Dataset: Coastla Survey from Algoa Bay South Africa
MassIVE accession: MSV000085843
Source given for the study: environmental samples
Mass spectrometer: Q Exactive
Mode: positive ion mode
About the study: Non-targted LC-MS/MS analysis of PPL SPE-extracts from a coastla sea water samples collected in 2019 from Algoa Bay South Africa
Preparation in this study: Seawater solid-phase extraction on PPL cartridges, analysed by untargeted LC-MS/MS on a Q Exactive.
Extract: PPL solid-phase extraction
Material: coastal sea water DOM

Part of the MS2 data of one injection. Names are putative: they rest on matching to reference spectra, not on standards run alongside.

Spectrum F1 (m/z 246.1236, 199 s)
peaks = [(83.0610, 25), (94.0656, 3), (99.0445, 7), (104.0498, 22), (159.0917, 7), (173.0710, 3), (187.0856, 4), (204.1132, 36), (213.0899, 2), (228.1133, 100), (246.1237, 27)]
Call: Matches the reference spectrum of 4-Acetamidoantipyrine. Formula C13H15N3O2, ion [M+H]+, structure CC(=O)Nc1c(C)n(C)n(-c2ccccc2)c1=O. A positional isomer or stereoisomer could give the same spectrum. Belongs to Organoheterocyclic compounds > Azoles.
Peak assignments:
83.0610 C4H7N2+ (C9H9NO2 lost)
94.0656 C6H8N+ (C7H8N2O2 lost)
104.0498 C7H6N+ (C6H10N2O2 lost)
159.0917 C10H11N2+ (C3H5NO2 lost)
173.0710 C10H9N2O+ (C3H7NO lost)
204.1132 C11H14N3O+ (C2H2O lost)
228.1133 C13H14N3O+ (H2O lost)
246.1237 C13H16N3O2+ (precursor)

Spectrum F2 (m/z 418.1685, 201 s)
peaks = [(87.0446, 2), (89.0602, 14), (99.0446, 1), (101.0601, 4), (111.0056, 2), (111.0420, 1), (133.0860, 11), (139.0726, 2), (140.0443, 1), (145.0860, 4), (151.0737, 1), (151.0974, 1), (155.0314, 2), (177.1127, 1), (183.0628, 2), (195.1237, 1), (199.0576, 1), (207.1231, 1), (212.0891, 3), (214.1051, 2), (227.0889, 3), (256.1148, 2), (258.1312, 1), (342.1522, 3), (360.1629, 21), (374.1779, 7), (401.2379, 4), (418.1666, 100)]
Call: Ion C16H29NNaO10+, likely [M+Na]+ of C16H29NO10; structure open. Class: Carboxylic acids and derivatives. This ion alone may not settle the call. (p = 0.91).
Peak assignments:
87.0446 C4H7O2+
89.0602 C4H9O2+
101.0601 C5H9O2+
111.0056 C3H4NaO3+
111.0420 C4H8NaO2+
133.0860 C6H13O3+
139.0726 C6H12NaO2+
145.0860 C7H13O3+
151.0737 C7H12NaO2+
155.0314 C5H8NaO4+
177.1127 C8H17O4+
183.0628 C7H12NaO4+
199.0576 C7H12NaO5+
207.1231 C9H19O5+
212.0891 C8H15NNaO4+
214.1051 C8H17NNaO4+
227.0889 C9H16NaO5+ (C7H13NO5 lost)
342.1522 C14H25NNaO7+ (C2H4O3 lost)
360.1629 C14H27NNaO8+ (C2H2O2 lost)
374.1779 C15H29NNaO8+ (CO2 lost)
418.1666 C16H29NNaO10+ (precursor)

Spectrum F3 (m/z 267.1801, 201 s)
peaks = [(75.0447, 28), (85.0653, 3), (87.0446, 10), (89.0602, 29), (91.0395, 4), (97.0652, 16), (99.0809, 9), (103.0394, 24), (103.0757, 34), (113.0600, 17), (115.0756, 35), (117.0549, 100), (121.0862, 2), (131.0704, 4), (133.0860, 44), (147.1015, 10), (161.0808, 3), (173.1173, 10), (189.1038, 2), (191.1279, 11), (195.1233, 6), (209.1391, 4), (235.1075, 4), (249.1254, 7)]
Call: Ion formula C12H27O6+; adduct and structure open. (p = 0.96).
Peak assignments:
75.0447 C3H7O2+ (C9H20O4 lost)
87.0446 C4H7O2+ (C8H20O4 lost)
89.0602 C4H9O2+ (C8H18O4 lost)
91.0395 C3H7O3+ (C9H20O3 lost)
97.0652 C6H9O+ (C6H18O5 lost)
99.0809 C6H11O+ (C6H16O5 lost)
103.0394 C4H7O3+ (C8H20O3 lost)
103.0757 C5H11O2+ (C7H16O4 lost)
113.0600 C6H9O2+ (C6H18O4 lost)
115.0756 C6H11O2+ (C6H16O4 lost)
117.0549 C5H9O3+ (C7H18O3 lost)
133.0860 C6H13O3+ (C6H14O3 lost)
147.1015 C7H15O3+ (C5H12O3 lost)
173.1173 C9H17O3+ (C3H10O3 lost)
191.1279 C9H19O4+ (C3H8O2 lost)
195.1233 C8H19O5+ (C4H8O lost)

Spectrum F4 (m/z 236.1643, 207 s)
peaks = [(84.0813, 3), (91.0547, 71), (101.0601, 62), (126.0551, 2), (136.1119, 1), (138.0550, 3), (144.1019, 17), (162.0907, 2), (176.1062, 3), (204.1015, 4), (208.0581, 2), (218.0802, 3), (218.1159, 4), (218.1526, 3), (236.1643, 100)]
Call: Ion formula C14H22NO2+; adduct and structure open. (p = 0.99).
Peak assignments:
91.0547 C7H7+ (C7H15NO2 lost)
101.0601 C5H9O2+ (C9H13N lost)
138.0550 C7H8NO2+ (C7H14 lost)
144.1019 C7H14NO2+ (C7H8 lost)
236.1643 C14H22NO2+ (precursor)
Chance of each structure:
0.24 benzyl-(4-methoxy-4-oxobutyl)-dimethylazanium, COC(=O)CCC[N+](C)(C)Cc1ccccc1 as [M]+
0.05 5-(1-phenylpropan-2-ylamino)pentanoic acid, CC(Cc1ccccc1)NCCCCC(=O)O as [M+H]+
0.71 none of these

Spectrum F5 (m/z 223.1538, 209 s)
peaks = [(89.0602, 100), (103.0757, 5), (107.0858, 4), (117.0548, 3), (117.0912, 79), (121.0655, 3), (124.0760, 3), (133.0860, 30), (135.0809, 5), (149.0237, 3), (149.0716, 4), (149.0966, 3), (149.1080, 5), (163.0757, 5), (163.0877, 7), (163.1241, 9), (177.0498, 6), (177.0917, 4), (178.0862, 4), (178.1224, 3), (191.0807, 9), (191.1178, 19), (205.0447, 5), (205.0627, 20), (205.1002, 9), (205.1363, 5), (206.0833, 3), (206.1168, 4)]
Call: Ion formula C10H23O5+; adduct and structure open. This ion alone may not settle the call. (p = 0.97).
Peak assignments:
89.0602 C4H9O2+ (C6H14O3 lost)
103.0757 C5H11O2+ (C5H12O3 lost)
117.0912 C6H13O2+ (C4H10O3 lost)
133.0860 C6H13O3+ (C4H10O2 lost)
135.0809 C9H11O+ (CH12O4 lost)

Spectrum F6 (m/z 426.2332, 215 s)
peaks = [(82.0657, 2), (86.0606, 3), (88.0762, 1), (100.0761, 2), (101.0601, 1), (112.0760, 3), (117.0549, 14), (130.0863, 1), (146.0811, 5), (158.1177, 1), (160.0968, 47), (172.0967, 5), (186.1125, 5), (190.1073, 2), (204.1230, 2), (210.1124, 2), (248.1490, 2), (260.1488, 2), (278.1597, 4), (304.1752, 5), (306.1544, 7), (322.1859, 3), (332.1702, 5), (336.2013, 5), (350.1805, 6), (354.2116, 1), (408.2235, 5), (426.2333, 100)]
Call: Tentative composition C18H36NO10+. (p = 0.75).
Peak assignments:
86.0606 C4H8NO+
100.0761 C5H10NO+
112.0760 C6H10NO+
117.0549 C5H9O3+
146.0811 C6H12NO3+
160.0968 C7H14NO3+
172.0967 C8H14NO3+
186.1125 C9H16NO3+
204.1230 C9H18NO4+
278.1597 C12H24NO6+ (C6H12O4 lost)
304.1752 C14H26NO6+ (C4H10O4 lost)
306.1544 C13H24NO7+ (C5H12O3 lost)
322.1859 C14H28NO7+ (C4H8O3 lost)
332.1702 C15H26NO7+ (C3H10O3 lost)
336.2013 C15H30NO7+ (C3H6O3 lost)
350.1805 C15H28NO8+ (C3H8O2 lost)
408.2235 C18H34NO9+ (H2O lost)
426.2333 C18H36NO10+ (precursor)

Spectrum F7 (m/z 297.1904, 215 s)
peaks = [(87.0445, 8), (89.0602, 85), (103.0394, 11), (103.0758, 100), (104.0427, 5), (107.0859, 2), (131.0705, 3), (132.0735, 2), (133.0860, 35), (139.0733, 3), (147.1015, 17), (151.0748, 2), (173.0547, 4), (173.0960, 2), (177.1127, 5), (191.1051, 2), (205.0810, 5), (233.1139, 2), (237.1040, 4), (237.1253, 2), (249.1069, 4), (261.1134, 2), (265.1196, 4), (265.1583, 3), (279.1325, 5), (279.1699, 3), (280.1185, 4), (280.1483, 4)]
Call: Ion C13H29O7+, likely [M+H]+ of C13H28O7; structure open. (p = 0.97).
Peak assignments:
87.0445 C4H7O2+
89.0602 C4H9O2+
103.0394 C4H7O3+ (C9H22O4 lost)
103.0758 C5H11O2+ (C8H18O5 lost)
133.0860 C6H13O3+ (C7H16O4 lost)
147.1015 C7H15O3+ (C6H14O4 lost)
177.1127 C8H17O4+ (C5H12O3 lost)
Chance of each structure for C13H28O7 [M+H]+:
0.46 hexaethylene glycol monomethyl ether, COCCOCCOCCOCCOCCOCCO
0.54 none of these

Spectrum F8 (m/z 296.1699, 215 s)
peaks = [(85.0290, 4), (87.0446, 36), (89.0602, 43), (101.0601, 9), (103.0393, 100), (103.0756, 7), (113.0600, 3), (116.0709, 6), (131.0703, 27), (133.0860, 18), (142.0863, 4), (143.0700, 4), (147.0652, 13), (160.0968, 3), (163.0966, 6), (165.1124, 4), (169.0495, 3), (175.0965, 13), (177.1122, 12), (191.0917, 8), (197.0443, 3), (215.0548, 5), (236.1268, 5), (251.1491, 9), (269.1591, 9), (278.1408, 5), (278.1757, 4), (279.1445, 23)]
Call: Ion formula C12H26NO7+; adduct and structure open. (p = 0.91).
Peak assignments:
87.0446 C4H7O2+
89.0602 C4H9O2+
101.0601 C5H9O2+ (C7H17NO5 lost)
103.0393 C4H7O3+ (C8H19NO4 lost)
103.0756 C5H11O2+ (C7H15NO5 lost)
131.0703 C6H11O3+ (C6H15NO4 lost)
133.0860 C6H13O3+ (C6H13NO4 lost)
147.0652 C6H11O4+ (C6H15NO3 lost)
163.0966 C7H15O4+ (C5H11NO3 lost)
175.0965 C8H15O4+ (C4H11NO3 lost)
177.1122 C8H17O4+ (C4H9NO3 lost)
191.0917 C8H15O5+ (C4H11NO2 lost)
251.1491 C11H23O6+ (CH3NO lost)
269.1591 C11H25O7+ (HCN lost)
279.1445 C12H23O7+ (NH3 lost)

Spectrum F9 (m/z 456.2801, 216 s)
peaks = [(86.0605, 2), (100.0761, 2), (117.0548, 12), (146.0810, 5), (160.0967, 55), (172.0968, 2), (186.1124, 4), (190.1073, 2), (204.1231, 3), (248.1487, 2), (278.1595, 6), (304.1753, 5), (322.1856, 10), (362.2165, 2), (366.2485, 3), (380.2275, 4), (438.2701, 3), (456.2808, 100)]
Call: Tentative composition C20H42NO10+. (p = 0.80).
Peak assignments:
117.0548 C5H9O3+
146.0810 C6H12NO3+
160.0967 C7H14NO3+
172.0968 C8H14NO3+
186.1124 C9H16NO3+
204.1231 C9H18NO4+
278.1595 C12H24NO6+ (C8H18O4 lost)
322.1856 C14H28NO7+ (C6H14O3 lost)
366.2485 C17H36NO7+ (C3H6O3 lost)
380.2275 C17H34NO8+ (C3H8O2 lost)
438.2701 C20H40NO9+ (H2O lost)
456.2808 C20H42NO10+ (precursor)

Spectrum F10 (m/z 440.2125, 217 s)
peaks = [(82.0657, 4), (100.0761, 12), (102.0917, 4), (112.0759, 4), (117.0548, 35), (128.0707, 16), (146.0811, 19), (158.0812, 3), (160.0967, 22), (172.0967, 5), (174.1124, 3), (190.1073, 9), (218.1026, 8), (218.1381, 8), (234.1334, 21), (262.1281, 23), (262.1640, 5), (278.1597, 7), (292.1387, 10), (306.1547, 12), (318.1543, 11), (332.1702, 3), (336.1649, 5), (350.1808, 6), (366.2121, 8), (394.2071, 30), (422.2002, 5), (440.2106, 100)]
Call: Ion C18H34NO11+, likely [M+H]+ of C18H33NO11; structure open. Class: Carboxylic acids and derivatives. (p = 0.91).
Peak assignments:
82.0657 C5H8N+
100.0761 C5H10NO+
102.0917 C5H12NO+
112.0759 C6H10NO+
117.0548 C5H9O3+
128.0707 C6H10NO2+
146.0811 C6H12NO3+
158.0812 C7H12NO3+
160.0967 C7H14NO3+
172.0967 C8H14NO3+
174.1124 C8H16NO3+
190.1073 C8H16NO4+
218.1026 C9H16NO5+
218.1381 C10H20NO4+
234.1334 C10H20NO5+
262.1281 C11H20NO6+ (C7H14O5 lost)
278.1597 C12H24NO6+ (C6H10O5 lost)
292.1387 C12H22NO7+ (C6H12O4 lost)
306.1547 C13H24NO7+ (C5H10O4 lost)
318.1543 C14H24NO7+ (C4H10O4 lost)
332.1702 C15H26NO7+ (C3H8O4 lost)
336.1649 C14H26NO8+ (C4H8O3 lost)
350.1808 C15H28NO8+ (C3H6O3 lost)
366.2121 C16H32NO8+ (C2H2O3 lost)
394.2071 C17H32NO9+ (CH2O2 lost)
440.2106 C18H34NO11+ (precursor)

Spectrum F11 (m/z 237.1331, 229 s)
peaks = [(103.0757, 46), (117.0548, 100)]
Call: Ion C10H21O6+, likely [M+H]+ of C10H20O6; structure open. (p = 0.90).
Peak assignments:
103.0757 C5H11O2+ (C5H10O4 lost)
117.0548 C5H9O3+ (C5H12O3 lost)

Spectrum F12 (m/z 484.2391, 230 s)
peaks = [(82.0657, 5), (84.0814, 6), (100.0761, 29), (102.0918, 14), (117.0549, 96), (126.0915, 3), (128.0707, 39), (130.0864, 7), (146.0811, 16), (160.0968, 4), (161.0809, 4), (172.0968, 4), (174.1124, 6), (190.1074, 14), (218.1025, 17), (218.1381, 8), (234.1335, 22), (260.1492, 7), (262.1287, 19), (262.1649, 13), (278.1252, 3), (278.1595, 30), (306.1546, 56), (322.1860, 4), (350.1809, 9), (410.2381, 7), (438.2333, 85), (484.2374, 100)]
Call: Ion C20H38NO12+, likely [M+H]+ of C20H37NO12; structure open. Class: Carboxylic acids and derivatives. (p = 0.96).
Peak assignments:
82.0657 C5H8N+
84.0814 C5H10N+
100.0761 C5H10NO+
102.0918 C5H12NO+
117.0549 C5H9O3+
128.0707 C6H10NO2+
130.0864 C6H12NO2+
146.0811 C6H12NO3+
161.0809 C7H13O4+
172.0968 C8H14NO3+
174.1124 C8H16NO3+
190.1074 C8H16NO4+
218.1025 C9H16NO5+
218.1381 C10H20NO4+
234.1335 C10H20NO5+
260.1492 C12H22NO5+
262.1287 C11H20NO6+
262.1649 C12H24NO5+
278.1595 C12H24NO6+
306.1546 C13H24NO7+ (C7H14O5 lost)
322.1860 C14H28NO7+ (C6H10O5 lost)
350.1809 C15H28NO8+ (C5H10O4 lost)
410.2381 C18H36NO9+ (C2H2O3 lost)
438.2333 C19H36NO10+ (CH2O2 lost)
484.2374 C20H38NO12+ (precursor)

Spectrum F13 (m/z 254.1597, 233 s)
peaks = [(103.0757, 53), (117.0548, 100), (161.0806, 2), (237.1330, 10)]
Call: Ion formula C10H24NO6+; adduct and structure open. (p = 1.00).
Peak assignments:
103.0757 C5H11O2+ (C5H13NO4 lost)
117.0548 C5H9O3+ (C5H15NO3 lost)
237.1330 C10H21O6+ (NH3 lost)

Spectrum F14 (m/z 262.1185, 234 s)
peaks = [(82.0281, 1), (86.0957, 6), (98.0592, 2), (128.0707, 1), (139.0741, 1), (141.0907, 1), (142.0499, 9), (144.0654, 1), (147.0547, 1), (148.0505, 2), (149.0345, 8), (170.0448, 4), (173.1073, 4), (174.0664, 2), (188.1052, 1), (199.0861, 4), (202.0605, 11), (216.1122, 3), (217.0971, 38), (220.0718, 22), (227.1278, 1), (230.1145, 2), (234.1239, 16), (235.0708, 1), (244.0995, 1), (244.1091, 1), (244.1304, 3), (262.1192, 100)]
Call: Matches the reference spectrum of Imazapyr. Formula C13H15N3O3, ion [M+H]+, structure CC(C)C1(C)N=C(c2ncccc2C(=O)O)NC1=O.
Peak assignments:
86.0957 C5H12N+ (C8H4N2O3 lost)
147.0547 C8H7N2O+ (C5H9NO2 lost)
148.0505 C7H6N3O+ (C6H10O2 lost)
149.0345 C7H5N2O2+ (C6H11NO lost)
173.1073 C11H13N2+ (C2H3NO3 lost)
174.0664 C9H8N3O+ (C4H8O2 lost)
199.0861 C12H11N2O+ (CH5NO2 lost)
202.0605 C10H8N3O2+ (C3H8O lost)
217.0971 C12H13N2O2+ (CH3NO lost)
220.0718 C10H10N3O3+ (C3H6 lost)
234.1239 C12H16N3O2+ (CO lost)
244.1091 C13H14N3O2+ (H2O lost)
262.1192 C13H16N3O3+ (precursor)

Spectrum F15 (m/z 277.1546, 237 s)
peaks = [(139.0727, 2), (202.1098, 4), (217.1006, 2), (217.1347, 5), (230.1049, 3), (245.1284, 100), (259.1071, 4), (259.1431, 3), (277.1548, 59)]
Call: Ion formula C15H21N2O3+; adduct and structure open. (p = 0.97).
Peak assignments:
217.1347 C13H17N2O+ (C2H4O2 lost)
245.1284 C14H17N2O2+ (CH4O lost)
277.1548 C15H21N2O3+ (precursor)

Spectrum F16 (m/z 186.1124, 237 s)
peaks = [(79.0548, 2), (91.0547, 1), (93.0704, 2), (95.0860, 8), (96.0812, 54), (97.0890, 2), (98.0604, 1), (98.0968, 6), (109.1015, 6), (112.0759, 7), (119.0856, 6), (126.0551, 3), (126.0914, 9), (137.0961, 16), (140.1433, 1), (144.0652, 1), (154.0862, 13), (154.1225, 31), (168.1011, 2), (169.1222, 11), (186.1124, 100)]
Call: Ion formula C9H16NO3+; adduct and structure open. (p = 0.99).
Peak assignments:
95.0860 C7H11+ (C2H5NO3 lost)
96.0812 C6H10N+ (C3H6O3 lost)
98.0968 C6H12N+ (C3H4O3 lost)
109.1015 C8H13+ (CH3NO3 lost)
112.0759 C6H10NO+ (C3H6O2 lost)
126.0551 C6H8NO2+ (C3H8O lost)
126.0914 C7H12NO+ (C2H4O2 lost)
154.0862 C8H12NO2+ (CH4O lost)
186.1124 C9H16NO3+ (precursor)

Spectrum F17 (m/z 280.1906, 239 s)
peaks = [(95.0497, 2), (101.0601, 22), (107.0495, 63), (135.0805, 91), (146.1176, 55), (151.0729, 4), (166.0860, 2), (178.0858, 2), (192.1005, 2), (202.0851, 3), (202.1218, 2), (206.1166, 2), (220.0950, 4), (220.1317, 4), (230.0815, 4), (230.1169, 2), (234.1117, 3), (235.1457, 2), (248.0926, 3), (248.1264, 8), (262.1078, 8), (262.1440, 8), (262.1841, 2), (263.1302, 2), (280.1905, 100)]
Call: Ion C16H26NO3+, likely [M+H]+ of C16H25NO3; structure open. (p = 0.91).
Peak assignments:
101.0601 C5H9O2+ (C11H17NO lost)
107.0495 C7H7O+ (C9H19NO2 lost)
135.0805 C9H11O+ (C7H15NO2 lost)
146.1176 C7H16NO2+ (C9H10O lost)
280.1905 C16H26NO3+ (precursor)

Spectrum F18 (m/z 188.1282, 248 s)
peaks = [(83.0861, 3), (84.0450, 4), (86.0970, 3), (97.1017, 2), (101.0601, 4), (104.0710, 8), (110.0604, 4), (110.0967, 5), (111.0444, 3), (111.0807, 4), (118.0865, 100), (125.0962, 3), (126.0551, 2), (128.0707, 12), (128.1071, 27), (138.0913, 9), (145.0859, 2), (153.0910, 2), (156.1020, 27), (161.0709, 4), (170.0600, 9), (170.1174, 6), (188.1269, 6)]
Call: Ion formula C9H18NO3+; adduct and structure open. (p = 1.00).
Peak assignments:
84.0450 C4H6NO+ (C5H12O2 lost)
104.0710 C4H10NO2+ (C5H8O lost)
110.0967 C7H12N+ (C2H6O3 lost)
118.0865 C5H12NO2+ (C4H6O lost)
128.0707 C6H10NO2+ (C3H8O lost)
128.1071 C7H14NO+ (C2H4O2 lost)
138.0913 C8H12NO+ (CH6O2 lost)
156.1020 C8H14NO2+ (CH4O lost)
170.1174 C9H16NO2+ (H2O lost)
188.1269 C9H18NO3+ (precursor)

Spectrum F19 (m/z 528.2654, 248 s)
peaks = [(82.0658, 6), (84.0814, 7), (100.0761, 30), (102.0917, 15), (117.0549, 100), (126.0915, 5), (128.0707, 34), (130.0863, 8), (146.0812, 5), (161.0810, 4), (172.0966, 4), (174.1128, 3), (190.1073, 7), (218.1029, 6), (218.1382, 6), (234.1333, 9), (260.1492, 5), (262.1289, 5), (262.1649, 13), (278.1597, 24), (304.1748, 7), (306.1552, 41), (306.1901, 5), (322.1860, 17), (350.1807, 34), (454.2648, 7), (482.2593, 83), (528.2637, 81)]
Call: Ion formula C22H42NO13+; adduct and structure open. (p = 0.97).
Peak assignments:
82.0658 C5H8N+
84.0814 C5H10N+
100.0761 C5H10NO+
102.0917 C5H12NO+
117.0549 C5H9O3+
126.0915 C7H12NO+
128.0707 C6H10NO2+
130.0863 C6H12NO2+
146.0812 C6H12NO3+
161.0810 C7H13O4+
172.0966 C8H14NO3+
190.1073 C8H16NO4+
218.1029 C9H16NO5+
218.1382 C10H20NO4+
234.1333 C10H20NO5+
260.1492 C12H22NO5+
262.1289 C11H20NO6+
262.1649 C12H24NO5+
278.1597 C12H24NO6+
306.1552 C13H24NO7+
322.1860 C14H28NO7+
350.1807 C15H28NO8+ (C7H14O5 lost)
454.2648 C20H40NO10+ (C2H2O3 lost)
482.2593 C21H40NO11+ (CH2O2 lost)
528.2637 C22H42NO13+ (precursor)

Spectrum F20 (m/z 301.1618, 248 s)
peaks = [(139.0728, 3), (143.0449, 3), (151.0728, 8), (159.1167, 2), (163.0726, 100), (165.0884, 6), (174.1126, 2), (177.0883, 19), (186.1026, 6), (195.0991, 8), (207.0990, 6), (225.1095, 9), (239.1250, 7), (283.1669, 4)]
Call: Ion C11H21N6O4+, likely [M+H]+ of C11H20N6O4; structure open. (p = 0.93).
Peak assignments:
163.0726 C6H7N6+ (C5H14O4 lost)
165.0884 C6H9N6+ (C5H12O4 lost)
195.0991 C7H11N6O+ (C4H10O3 lost)
207.0990 C8H11N6O+ (C3H10O3 lost)
225.1095 C8H13N6O2+ (C3H8O2 lost)
239.1250 C9H15N6O2+ (C2H6O2 lost)
Chance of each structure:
0.18 COCNc1nc(N(CO)COC)nc(N(CO)COC)n1 as [M+H-H2O]+
0.07 COCNc1nc(NC(C)=O)nc(N(COC)COC)n1 as [M+H]+
0.06 COCN(CO)c1nc(NCO)nc(N(COC)COC)n1 as [M+H-H2O]+
0.04 COCNc1nc(N(C)COC)nc(N(C=O)COC)n1 as [M+H]+
0.65 none of these

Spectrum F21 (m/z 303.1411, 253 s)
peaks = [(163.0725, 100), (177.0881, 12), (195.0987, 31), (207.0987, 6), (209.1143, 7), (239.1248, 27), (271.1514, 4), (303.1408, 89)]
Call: Ion C12H24NaO7+, likely [M+Na]+ of C12H24O7; structure open. This ion alone may not settle the call. (p = 0.93).
Peak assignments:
195.0987 C9H16NaO3+ (C3H8O4 lost)
209.1143 C10H18NaO3+ (C2H6O4 lost)
239.1248 C11H20NaO4+ (CH2O2 + H2O lost)
303.1408 C12H24NaO7+ (precursor)

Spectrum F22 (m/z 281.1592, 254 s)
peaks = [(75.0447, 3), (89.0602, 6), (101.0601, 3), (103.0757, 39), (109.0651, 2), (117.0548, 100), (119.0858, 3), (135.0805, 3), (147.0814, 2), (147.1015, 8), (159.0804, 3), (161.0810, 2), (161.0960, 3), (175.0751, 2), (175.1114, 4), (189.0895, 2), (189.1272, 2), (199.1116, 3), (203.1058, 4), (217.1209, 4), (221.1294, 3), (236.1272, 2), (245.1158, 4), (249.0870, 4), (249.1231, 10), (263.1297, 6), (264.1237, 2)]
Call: Ion C12H25O7+, likely [M+H]+ of C12H24O7; structure open. (p = 0.97).
Peak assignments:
89.0602 C4H9O2+ (C8H16O5 lost)
103.0757 C5H11O2+ (C7H14O5 lost)
117.0548 C5H9O3+ (C7H16O4 lost)
147.1015 C7H15O3+ (C5H10O4 lost)
Chance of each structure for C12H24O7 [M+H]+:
0.47 COCCOCCOCCOCCOCC(=O)OC
0.04 COCCOCCOCCOCCOC(=O)COC
0.49 none of these
